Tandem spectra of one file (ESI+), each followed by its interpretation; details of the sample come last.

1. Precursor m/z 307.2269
BIG PEAKS: 165.1275 [C11H17O+] 181.1224 [C11H17O2+] 251.2008 [C16H27O2+ loss of C3H4O]. MID-SIZE PEAKS: 95.0857 [C7H11+] 107.0857 [C8H11+] 109.1013 [C8H13+] 137.0963 [C9H13O+] 179.1431 [C12H19O+] 195.1381 [C12H19O2+] 223.2058 [C15H27O+ loss of C4H4O2] 233.1903 [C16H25O+ loss of C3H6O2] 235.1695 [C15H23O2+ loss of C4H8O] 289.2171 [C19H29O2+ loss of H2O] 307.2278 [C19H31O3+ (precursor)].
Result: Composition C19H31O3+; not identified further. RT = 633 s

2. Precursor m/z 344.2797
BIG PEAKS: 81.0701 [C6H9+] 95.0856 [C7H11+] 109.1013 [C8H13+] 121.1015 [C9H13+] 277.2159 [C18H29O2+ loss of CH9NO2] 294.2505 295.2271 [C18H31O3+ loss of CH7NO] 299.2784 300.2620. MID-SIZE PEAKS: 83.0859 [C6H11+] 93.0703 [C7H9+] 97.1012 [C7H13+] 107.0860 [C8H11+] 135.1167 [C10H15+].
Result: Ion C19H38NO4+, likely [M+NH4]+ of C19H34O4; structure open. RT = 634 s

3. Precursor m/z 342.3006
BIG PEAKS: 81.0701 [C6H9+] 95.0856 [C7H11+] 307.2634 [C20H35O2+ loss of H2O + NH3]. MID-SIZE PEAKS: 83.0857 [C6H11+] 107.0856 [C8H11+] 109.1013 [C8H13+] 121.1015 [C9H13+] 135.1169 [C10H15+] 149.1330 [C11H17+] 163.1483 [C12H19+] 242.2120 [C14H28NO2+] 265.1235 279.2310 311.2952.
Result: Ion C20H40NO3+, likely [M+NH4]+ of C20H36O3; structure open. RT = 635 s

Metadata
Source given for the study: environmental samples
MS platform: Q Exactive
Study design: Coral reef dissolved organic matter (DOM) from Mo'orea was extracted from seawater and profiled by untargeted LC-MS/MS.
Method: Q Exactive LC-MS/MS, PPL extract
Material: seawater DOM (PPL extract)
Setting: coral reef, Mo'orea
Dataset: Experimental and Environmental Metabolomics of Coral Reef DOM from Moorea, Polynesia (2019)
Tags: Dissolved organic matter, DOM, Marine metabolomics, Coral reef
